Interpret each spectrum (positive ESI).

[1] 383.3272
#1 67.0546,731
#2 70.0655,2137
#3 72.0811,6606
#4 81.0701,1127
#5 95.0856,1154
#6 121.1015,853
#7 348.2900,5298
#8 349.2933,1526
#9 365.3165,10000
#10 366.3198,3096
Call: Likely formula C22H42N2O3 ([M+H]+, ion C22H43N2O3+). It comes off at 4.0 min.
Peaks:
- 67.0546 C5H7+
- 70.0655 C4H8N+
- 72.0811 C4H10N+
- 81.0701 C6H9+
- 95.0856 C7H11+
- 121.1015 C9H13+
- 348.2900 C22H38NO2+ loss of H2O + NH3
- 365.3165 C22H41N2O2+ loss of H2O

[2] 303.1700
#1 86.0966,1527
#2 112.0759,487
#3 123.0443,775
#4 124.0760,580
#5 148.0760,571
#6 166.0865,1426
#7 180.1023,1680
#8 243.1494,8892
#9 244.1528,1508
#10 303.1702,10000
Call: The ion is C17H23N2O3+. Class: Tetrapyrroles and derivatives. It comes off at 4.0 min.
Peaks:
- 86.0966 C5H12N+
- 112.0759 C6H10NO+ loss of C11H13NO2
- 123.0443 C7H7O2+ loss of C10H16N2O
- 124.0760 C7H10NO+ loss of C10H13NO2
- 148.0760 C9H10NO+ loss of C8H13NO2
- 166.0865 C9H12NO2+ loss of C8H11NO
- 180.1023 C10H14NO2+ loss of C7H9NO
- 243.1494 C15H19N2O+ loss of C2H4O2
- 303.1702 C17H23N2O3+ (precursor)

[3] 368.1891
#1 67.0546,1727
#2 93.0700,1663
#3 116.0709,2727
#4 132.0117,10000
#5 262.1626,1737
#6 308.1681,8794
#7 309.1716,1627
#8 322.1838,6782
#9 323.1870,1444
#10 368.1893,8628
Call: Likely formula C19H29NO4S ([M+H]+, ion C19H30NO4S+). It comes off at 4.0 min.
Peaks:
- 67.0546 C5H7+
- 93.0700 C7H9+
- 116.0709 C5H10NO2+
- 132.0117 C4H6NO2S+
- 262.1626 C16H24NS+ loss of C3H6O4
- 308.1681 C17H26NO2S+ loss of C2H4O2
- 322.1838 C18H28NO2S+ loss of CH2O2
- 368.1893 C19H30NO4S+ (precursor)

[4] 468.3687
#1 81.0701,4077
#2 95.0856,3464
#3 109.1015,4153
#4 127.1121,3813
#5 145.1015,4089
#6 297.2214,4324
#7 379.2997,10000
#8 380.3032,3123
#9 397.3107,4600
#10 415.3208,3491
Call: Likely formula C27H46O5 ([M+NH4]+, ion C27H50NO5+). Class: Steroids and steroid derivatives. It comes off at 4.0 min.
Peaks:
- 81.0701 C6H9+
- 95.0856 C7H11+
- 109.1015 C8H13+
- 127.1121 C8H15O+
- 145.1015 C11H13+
- 379.2997 C27H39O+ loss of H11NO4
- 397.3107 C27H41O2+ loss of H9NO3
- 415.3208 C27H43O3+ loss of 2 H2O + NH3

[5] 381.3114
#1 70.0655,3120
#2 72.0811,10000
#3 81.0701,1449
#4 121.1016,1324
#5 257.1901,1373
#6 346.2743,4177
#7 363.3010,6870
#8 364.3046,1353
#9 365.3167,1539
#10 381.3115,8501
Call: The ion is C22H41N2O3+. It comes off at 4.1 min.
Peaks:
- 70.0655 C4H8N+
- 72.0811 C4H10N+
- 81.0701 C6H9+
- 121.1016 C9H13+
- 346.2743 C22H36NO2+ loss of H2O + NH3
- 363.3010 C22H39N2O2+ loss of H2O
- 381.3115 C22H41N2O3+ (precursor)

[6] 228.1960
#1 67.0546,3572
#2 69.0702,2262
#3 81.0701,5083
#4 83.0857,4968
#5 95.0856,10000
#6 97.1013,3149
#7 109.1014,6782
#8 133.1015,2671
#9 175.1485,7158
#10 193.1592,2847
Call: The ion is C13H26NO2+. Class: Fatty Acyls. It comes off at 4.1 min.
Peaks:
- 67.0546 C5H7+ loss of C8H19NO2
- 69.0702 C5H9+ loss of C8H17NO2
- 81.0701 C6H9+ loss of C7H17NO2
- 83.0857 C6H11+ loss of C7H15NO2
- 95.0856 C7H11+ loss of C6H15NO2
- 97.1013 C7H13+ loss of C6H13NO2
- 109.1014 C8H13+ loss of C5H13NO2
- 133.1015 C10H13+ loss of C3H13NO2
- 175.1485 C13H19+ loss of 2 H2O + NH3
- 193.1592 C13H21O+ loss of H2O + NH3

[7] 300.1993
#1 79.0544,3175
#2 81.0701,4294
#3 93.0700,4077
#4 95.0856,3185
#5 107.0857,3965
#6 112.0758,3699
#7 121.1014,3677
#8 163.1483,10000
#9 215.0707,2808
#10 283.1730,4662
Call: The ion is C16H30NO2S+. It comes off at 4.2 min.
Peaks:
- 79.0544 C6H7+
- 81.0701 C6H9+
- 93.0700 C7H9+
- 95.0856 C7H11+
- 107.0857 C8H11+ loss of C8H19NO2S
- 112.0758 C6H10NO+ loss of C10H20OS
- 121.1014 C9H13+ loss of C7H17NO2S
- 163.1483 C12H19+ loss of C4H11NO2S
- 283.1730 C16H27O2S+ loss of NH3

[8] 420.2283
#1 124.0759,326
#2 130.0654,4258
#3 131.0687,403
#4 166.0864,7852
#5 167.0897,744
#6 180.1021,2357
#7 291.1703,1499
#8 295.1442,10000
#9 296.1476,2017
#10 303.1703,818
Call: Tentative composition C25H30N3O3+. It comes off at 4.2 min.
Peaks:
- 130.0654 C9H8N+
- 166.0864 C9H12NO2+
- 180.1021 C10H14NO2+
- 291.1703 C16H23N2O3+ loss of C9H7N
- 295.1442 C18H19N2O2+ loss of C7H11NO
- 303.1703 C17H23N2O3+ loss of C8H7N

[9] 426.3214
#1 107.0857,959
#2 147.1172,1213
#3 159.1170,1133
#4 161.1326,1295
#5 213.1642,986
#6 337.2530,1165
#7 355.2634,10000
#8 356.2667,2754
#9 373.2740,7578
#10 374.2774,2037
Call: Formula C24H40O5, ion [M+NH4]+. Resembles cholic acid (CC(CCC(=O)O)C1CCC2C3C(O)CC4CC(O)CCC4(C)C3CC(O)C12C) but not peak for peak; possibly an isomer. (Lipids and lipid-like molecules > Steroids and steroid derivatives). It comes off at 4.2 min.
Peaks:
- 107.0857 C8H11+
- 147.1172 C11H15+
- 159.1170 C12H15+
- 161.1326 C12H17+
- 213.1642 C16H21+
- 337.2530 C24H33O+ loss of H11NO4
- 355.2634 C24H35O2+ loss of H9NO3
- 373.2740 C24H37O3+ loss of 2 H2O + NH3

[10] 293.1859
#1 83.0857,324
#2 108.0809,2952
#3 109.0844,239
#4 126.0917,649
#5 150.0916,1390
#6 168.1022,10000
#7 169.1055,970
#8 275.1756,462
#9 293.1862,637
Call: The ion is C16H25N2O3+. It comes off at 4.3 min.
Peaks:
- 108.0809 C7H10N+ loss of C9H15NO3
- 126.0917 C7H12NO+ loss of C9H13NO2
- 150.0916 C9H12NO+ loss of C7H13NO2
- 168.1022 C9H14NO2+ loss of C7H11NO
- 275.1756 C16H23N2O2+ loss of H2O
- 293.1862 C16H25N2O3+ (precursor)

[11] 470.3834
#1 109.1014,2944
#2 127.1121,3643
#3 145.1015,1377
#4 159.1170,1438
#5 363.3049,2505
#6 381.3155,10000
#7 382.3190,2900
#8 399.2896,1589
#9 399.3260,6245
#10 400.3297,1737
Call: Likely formula C27H48O5 ([M+NH4]+, ion C27H52NO5+). Class: Steroids and steroid derivatives. It comes off at 4.3 min.
Ranked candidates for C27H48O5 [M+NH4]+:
- 5beta-Bufol, CC(CCCC(C)(O)CO)C1CCC2C3C(O)CC4CC(O)CCC4(C)C3CC(O)C12C (14%)
- 5b-Cholestane-3a,7a,12a,24,25-pentol, CC(CCC(O)C(C)(C)O)C1CCC2C3C(O)CC4CC(O)CCC4(C)C3CC(O)C12C (8%)
- 5b-Cholestane-3a,7a,12a,23R,25-pentol, CC(CC(O)CC(C)(C)O)C1CCC2C3C(O)CC4CC(O)CCC4(C)C3CC(O)C12C (5%)
- 5beta-cholestane-3alpha,7alpha,12alpha,24,26-pentol, CC(CO)C(O)CCC(C)C1CCC2C3C(O)CC4CC(O)CCC4(C)C3CC(O)C12C (4%)
- other (69%)
Peaks:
- 109.1014 C8H13+
- 127.1121 C8H15O+
- 145.1015 C11H13+
- 159.1170 C12H15+
- 381.3155 C27H41O+ loss of H11NO4
- 399.3260 C27H43O2+ loss of H9NO3

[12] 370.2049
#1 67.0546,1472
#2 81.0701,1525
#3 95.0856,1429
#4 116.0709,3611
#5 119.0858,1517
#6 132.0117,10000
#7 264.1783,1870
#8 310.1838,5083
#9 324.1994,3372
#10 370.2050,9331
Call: Likely formula C19H31NO4S ([M+H]+, ion C19H32NO4S+). Class: Carboxylic acids and derivatives. It comes off at 4.3 min.
Peaks:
- 67.0546 C5H7+
- 81.0701 C6H9+
- 95.0856 C7H11+
- 116.0709 C5H10NO2+
- 119.0858 C9H11+
- 132.0117 C4H6NO2S+
- 264.1783 C16H26NS+ loss of C3H6O4
- 310.1838 C17H28NO2S+ loss of C2H4O2
- 324.1994 C18H30NO2S+ loss of CH2O2
- 370.2050 C19H32NO4S+ (precursor)

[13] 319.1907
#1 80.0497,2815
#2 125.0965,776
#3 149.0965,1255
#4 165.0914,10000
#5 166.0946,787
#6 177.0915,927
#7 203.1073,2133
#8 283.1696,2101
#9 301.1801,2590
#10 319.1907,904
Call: The ion is C19H27O4+. It comes off at 4.3 min.
Peaks:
- 125.0965 C8H13O+ loss of C11H14O3
- 149.0965 C10H13O+ loss of C9H14O3
- 165.0914 C10H13O2+ loss of C9H14O2
- 177.0915 C11H13O2+ loss of C8H14O2
- 203.1073 C13H15O2+ loss of C6H12O2
- 283.1696 C19H23O2+ loss of 2 H2O
- 301.1801 C19H25O3+ loss of H2O
- 319.1907 C19H27O4+ (precursor)

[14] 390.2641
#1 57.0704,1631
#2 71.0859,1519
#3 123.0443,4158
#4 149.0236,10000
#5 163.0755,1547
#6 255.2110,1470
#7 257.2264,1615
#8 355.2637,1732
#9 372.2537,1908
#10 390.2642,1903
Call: The ion is C23H36NO4+. It comes off at 4.4 min.
Peaks:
- 57.0704 C4H9+
- 71.0859 C5H11+
- 123.0443 C7H7O2+
- 149.0236 C8H5O3+
- 163.0755 C10H11O2+
- 255.2110 C19H27+ loss of C4H9NO4
- 257.2264 C19H29+ loss of C4H7NO4
- 372.2537 C23H34NO3+ loss of H2O
- 390.2642 C23H36NO4+ (precursor)

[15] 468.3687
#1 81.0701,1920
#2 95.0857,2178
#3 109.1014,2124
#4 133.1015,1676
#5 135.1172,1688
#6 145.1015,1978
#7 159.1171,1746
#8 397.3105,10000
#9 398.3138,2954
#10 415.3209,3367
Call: Formula C27H46O5, ion [M+NH4]+. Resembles trihydroxycholestanoic acid (C1C2C(C(O)CC3CC(O)CCC32C)C2CCC(C(C)CCCC(C)C(=O)O)C2(C)C1O) but not peak for peak; possibly an isomer. Ambiguous: CCC1C(O)C2C(CC(O)C3(C)C(C(C)CC(C)C(=O)O)CCC23)C2(C)CCC(O)CC12 fits too. (Lipids and lipid-like molecules / Steroids and steroid derivatives). It comes off at 4.4 min.
Peaks:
- 81.0701 C6H9+
- 95.0857 C7H11+
- 109.1014 C8H13+
- 133.1015 C10H13+
- 135.1172 C10H15+
- 145.1015 C11H13+
- 159.1171 C12H15+
- 397.3105 C27H41O2+ loss of H9NO3
- 415.3209 C27H43O3+ loss of 2 H2O + NH3

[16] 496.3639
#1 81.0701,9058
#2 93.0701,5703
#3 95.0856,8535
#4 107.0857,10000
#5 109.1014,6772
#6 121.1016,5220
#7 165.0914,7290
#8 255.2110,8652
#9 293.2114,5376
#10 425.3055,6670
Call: The ion is C28H50NO6+. It comes off at 4.4 min.
Peaks:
- 81.0701 C6H9+
- 93.0701 C7H9+
- 95.0856 C7H11+
- 107.0857 C8H11+
- 109.1014 C8H13+
- 121.1016 C9H13+
- 165.0914 C10H13O2+
- 255.2110 C19H27+
- 293.2114 C18H29O3+
- 425.3055 C28H41O3+ loss of H9NO3

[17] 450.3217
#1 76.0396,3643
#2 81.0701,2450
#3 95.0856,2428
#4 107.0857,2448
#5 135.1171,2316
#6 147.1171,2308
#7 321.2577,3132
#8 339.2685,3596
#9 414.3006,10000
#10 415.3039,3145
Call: Tentative: Glycoursodeoxycholic acid (C26H43NO5, [M+H]+), CC(CCC(=O)NCC(=O)O)C1CCC2C3C(O)CC4CC(O)CCC4(C)C3CCC12C, or a close isomer. The isomer glycodeoxycholic acid (CC(CCC(=O)NCC(=O)O)C1CCC2C3CCC4CC(O)CCC4(C)C3CC(O)C12C) fits about as well. Belongs to Lipids and lipid-like molecules / Steroids and steroid derivatives. It comes off at 4.4 min.
Peaks:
- 76.0396 C2H6NO2+
- 81.0701 C6H9+
- 95.0856 C7H11+
- 107.0857 C8H11+
- 135.1171 C10H15+
- 147.1171 C11H15+
- 321.2577 C24H33+ loss of C2H11NO5
- 339.2685 C24H35O+ loss of C2H9NO4
- 414.3006 C26H40NO3+ loss of 2 H2O

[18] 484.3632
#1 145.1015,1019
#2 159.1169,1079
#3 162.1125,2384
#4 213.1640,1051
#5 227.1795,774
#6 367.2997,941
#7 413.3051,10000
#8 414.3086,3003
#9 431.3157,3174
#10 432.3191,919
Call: The ion is C27H50NO6+. Class: Steroids and steroid derivatives. It comes off at 4.5 min.
Peaks:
- 145.1015 C11H13+
- 159.1169 C12H15+
- 162.1125 C7H16NO3+
- 213.1640 C16H21+
- 227.1795 C17H23+
- 367.2997 C26H39O+ loss of CH11NO5
- 413.3051 C27H41O3+ loss of H9NO3
- 431.3157 C27H43O4+ loss of 2 H2O + NH3

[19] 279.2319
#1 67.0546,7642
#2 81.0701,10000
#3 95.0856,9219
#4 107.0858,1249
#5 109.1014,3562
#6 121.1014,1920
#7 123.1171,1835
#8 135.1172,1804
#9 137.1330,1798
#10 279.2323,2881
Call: The ion is C18H31O2+. Class: Fatty Acyls. It comes off at 4.5 min.
Peaks:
- 67.0546 C5H7+
- 81.0701 C6H9+ loss of C12H22O2
- 95.0856 C7H11+ loss of C11H20O2
- 107.0858 C8H11+ loss of C10H20O2
- 109.1014 C8H13+ loss of C10H18O2
- 121.1014 C9H13+ loss of C9H18O2
- 123.1171 C9H15+ loss of C9H16O2
- 135.1172 C10H15+ loss of C8H16O2
- 137.1330 C10H17+ loss of C8H14O2
- 279.2323 C18H31O2+ (precursor)

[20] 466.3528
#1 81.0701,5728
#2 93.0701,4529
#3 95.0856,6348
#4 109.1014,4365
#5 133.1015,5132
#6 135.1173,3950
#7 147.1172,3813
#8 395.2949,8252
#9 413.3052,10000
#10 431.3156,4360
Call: The ion is C27H48NO5+. Class: Steroids and steroid derivatives. It comes off at 4.6 min.
Peaks:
- 81.0701 C6H9+
- 93.0701 C7H9+
- 95.0856 C7H11+
- 109.1014 C8H13+
- 133.1015 C10H13+
- 135.1173 C10H15+
- 147.1172 C11H15+
- 395.2949 C27H39O2+ loss of H9NO3
- 413.3052 C27H41O3+ loss of 2 H2O + NH3
- 431.3156 C27H43O4+ loss of H2O + NH3

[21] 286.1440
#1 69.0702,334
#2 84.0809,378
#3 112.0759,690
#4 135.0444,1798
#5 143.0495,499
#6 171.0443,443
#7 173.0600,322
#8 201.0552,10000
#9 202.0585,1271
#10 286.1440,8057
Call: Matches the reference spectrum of Piperine. Formula C17H19NO3, ion [M+H]+, structure C(C=Cc1ccc2c(c1)OCO2)=CC(=O)N1CCCCC1. Belongs to Alkaloids and derivatives. It comes off at 4.6 min.
Peaks:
- 69.0702 C5H9+
- 84.0809 C5H10N+ tetrahydropyridinium (piperidine type)
- 112.0759 C6H10NO+ from *C(=O)N1CCCCC1
- 135.0444 C8H7O2+ loss of C9H13NO
- 143.0495 C10H7O+ loss of C7H13NO2
- 171.0443 C11H7O2+ loss of C6H13NO
- 173.0600 C11H9O2+ from *C=CC=Cc1ccc2c(c1)OCO2
- 201.0552 C12H9O3+ from *C(=O)C=CC=Cc1ccc2c(c1)OCO2
- 286.1440 C17H20NO3+ (precursor)

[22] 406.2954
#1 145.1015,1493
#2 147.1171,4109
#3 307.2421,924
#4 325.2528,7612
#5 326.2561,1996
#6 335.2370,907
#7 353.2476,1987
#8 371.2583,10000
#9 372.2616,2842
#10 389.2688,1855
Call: The ion is C24H40NO4+. Class: Steroids and steroid derivatives. It comes off at 4.8 min.
Peaks:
- 145.1015 C11H13+
- 147.1171 C11H15+
- 307.2421 C23H31+ loss of CH9NO4
- 325.2528 C23H33O+ loss of CH7NO3
- 335.2370 C24H31O+ loss of H9NO3
- 353.2476 C24H33O2+ loss of 2 H2O + NH3
- 371.2583 C24H35O3+ loss of H2O + NH3
- 389.2688 C24H37O4+ loss of NH3

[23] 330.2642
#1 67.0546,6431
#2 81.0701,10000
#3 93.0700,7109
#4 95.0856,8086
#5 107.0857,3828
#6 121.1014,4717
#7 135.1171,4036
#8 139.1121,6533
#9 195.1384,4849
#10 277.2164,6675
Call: Likely formula C18H32O4 ([M+NH4]+, ion C18H36NO4+). Class: Fatty Acyls. It comes off at 4.9 min.
Peaks:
- 67.0546 C5H7+
- 81.0701 C6H9+
- 93.0700 C7H9+
- 95.0856 C7H11+
- 107.0857 C8H11+
- 121.1014 C9H13+
- 135.1171 C10H15+ loss of C8H21NO4
- 139.1121 C9H15O+ loss of C9H21NO3
- 277.2164 C18H29O2+ loss of 2 H2O + NH3

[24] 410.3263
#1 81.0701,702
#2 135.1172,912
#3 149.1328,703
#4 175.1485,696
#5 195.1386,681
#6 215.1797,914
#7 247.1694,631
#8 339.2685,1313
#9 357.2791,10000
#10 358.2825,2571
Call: Level 2: Deoxycholic acid | C24H40O4 | [M+NH4]+ | CC(CCC(=O)O)C1CCC2C3CCC4CC(O)CCC4(C)C3CC(O)C12C The isomer ChenoDeoxyCholic acid (CC(CCC(=O)O)C1CCC2C3C(O)CC4CC(O)CCC4(C)C3CCC12C) fits about as well. Class: Steroids and steroid derivatives. It comes off at 5.0 min.
Peaks:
- 81.0701 C6H9+
- 135.1172 C10H15+
- 149.1328 C11H17+
- 175.1485 C13H19+
- 195.1386 C12H19O2+
- 215.1797 C16H23+ loss of C8H21NO4
- 339.2685 C24H35O+ loss of H9NO3
- 357.2791 C24H37O2+ loss of 2 H2O + NH3

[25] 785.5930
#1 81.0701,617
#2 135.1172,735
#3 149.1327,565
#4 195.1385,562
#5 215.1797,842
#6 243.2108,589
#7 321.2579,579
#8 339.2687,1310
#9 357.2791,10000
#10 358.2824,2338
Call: The ion is C48H81O8+. Class: Steroids and steroid derivatives. It comes off at 5.0 min.
Ranked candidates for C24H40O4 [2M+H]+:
- Deoxycholic acid, CC(CCC(=O)O)C1CCC2C3CCC4CC(O)CCC4(C)C3CC(O)C12C (30%)
- ChenoDeoxyCholic acid, CC(CCC(=O)O)C1CCC2C3C(O)CC4CC(O)CCC4(C)C3CCC12C (13%)
- Hyodeoxycholic acid, CC(CCC(=O)O)C1CCC2C3CC(O)C4CC(O)CCC4(C)C3CCC12C (5%)
- CC(CCC(=O)O)C1CCC2C3CCC4CC(O)CCC4(C)C3C(O)CC12C (4%)
- 1beta,3alpha-Dihydroxy-5beta-cholan-24-oic Acid, CC(CCC(=O)O)C1CCC2C3CCC4CC(O)CC(O)C4(C)C3CCC12C (3%)
- other (45%)
Peaks:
- 81.0701 C6H9+
- 135.1172 C10H15+
- 149.1327 C11H17+
- 195.1385 C12H19O2+
- 215.1797 C16H23+
- 243.2108 C18H27+
- 321.2579 C24H33+
- 339.2687 C24H35O+
- 357.2791 C24H37O2+

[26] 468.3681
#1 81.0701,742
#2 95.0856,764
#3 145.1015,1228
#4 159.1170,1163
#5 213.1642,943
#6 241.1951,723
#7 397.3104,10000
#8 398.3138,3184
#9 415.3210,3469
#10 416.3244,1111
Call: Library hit: trihydroxycholestanoic acid; C27H46O5; [M+NH4]+; CC(CCCC(C)C1CCC2C3C(O)CC4CC(O)CCC4(C)C3CC(O)C12C)C(=O)O. Class: Steroids and steroid derivatives. It comes off at 5.0 min.
Peaks:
- 81.0701 C6H9+
- 95.0856 C7H11+
- 145.1015 C11H13+
- 159.1170 C12H15+
- 213.1642 C16H21+
- 241.1951 C18H25+
- 397.3104 C27H41O2+ loss of H9NO3
- 415.3210 C27H43O3+ loss of 2 H2O + NH3

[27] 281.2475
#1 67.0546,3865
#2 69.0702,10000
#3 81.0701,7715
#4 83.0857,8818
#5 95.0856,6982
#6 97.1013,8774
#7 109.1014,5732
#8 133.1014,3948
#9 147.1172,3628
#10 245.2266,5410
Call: The ion is C18H33O2+. Class: Fatty Acyls. It comes off at 5.0 min.
Peaks:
- 67.0546 C5H7+
- 69.0702 C5H9+
- 81.0701 C6H9+
- 83.0857 C6H11+ loss of C12H22O2
- 95.0856 C7H11+ loss of C11H22O2
- 97.1013 C7H13+ loss of C11H20O2
- 109.1014 C8H13+ loss of C10H20O2
- 133.1014 C10H13+ loss of C8H20O2
- 147.1172 C11H15+ loss of C7H18O2
- 245.2266 C18H29+ loss of 2 H2O

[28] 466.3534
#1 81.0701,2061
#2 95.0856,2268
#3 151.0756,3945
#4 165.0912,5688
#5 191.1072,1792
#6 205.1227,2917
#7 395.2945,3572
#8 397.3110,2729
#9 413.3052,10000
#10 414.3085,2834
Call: Likely formula C27H44O5 ([M+NH4]+, ion C27H48NO5+). It comes off at 5.1 min.
Peaks:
- 81.0701 C6H9+
- 95.0856 C7H11+
- 151.0756 C9H11O2+
- 165.0912 C10H13O2+
- 191.1072 C12H15O2+
- 205.1227 C13H17O2+
- 395.2945 C27H39O2+ loss of H9NO3
- 413.3052 C27H41O3+ loss of 2 H2O + NH3

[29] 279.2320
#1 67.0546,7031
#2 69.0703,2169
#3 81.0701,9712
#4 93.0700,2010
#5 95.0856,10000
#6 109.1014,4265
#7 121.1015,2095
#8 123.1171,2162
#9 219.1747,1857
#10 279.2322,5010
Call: The ion is C18H31O2+. Class: Fatty Acyls. It comes off at 5.1 min.
Peaks:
- 67.0546 C5H7+
- 69.0703 C5H9+
- 81.0701 C6H9+ loss of C12H22O2
- 93.0700 C7H9+ loss of C11H22O2
- 95.0856 C7H11+ loss of C11H20O2
- 109.1014 C8H13+ loss of C10H18O2
- 121.1015 C9H13+ loss of C9H18O2
- 123.1171 C9H15+ loss of C9H16O2
- 219.1747 C15H23O+ loss of C3H8O
- 279.2322 C18H31O2+ (precursor)

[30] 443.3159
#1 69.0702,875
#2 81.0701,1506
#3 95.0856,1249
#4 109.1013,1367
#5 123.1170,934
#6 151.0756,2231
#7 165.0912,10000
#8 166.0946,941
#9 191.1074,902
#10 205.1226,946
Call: The ion is C28H43O4+. Class: Prenol lipids. It comes off at 5.1 min.
Peaks:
- 69.0702 C5H9+
- 81.0701 C6H9+
- 95.0856 C7H11+
- 109.1013 C8H13+
- 123.1170 C9H15+
- 151.0756 C9H11O2+
- 165.0912 C10H13O2+
- 191.1074 C12H15O2+
- 205.1226 C13H17O2+

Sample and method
Species: Homo sapiens
MS platform: Q Exactive
Preparation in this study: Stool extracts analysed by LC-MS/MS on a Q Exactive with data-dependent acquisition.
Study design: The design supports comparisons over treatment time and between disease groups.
Time: week 3
Material: feces
Clinical group: inflammatory bowel disease
Title: Untargeted Metabolomics Samples UCSD
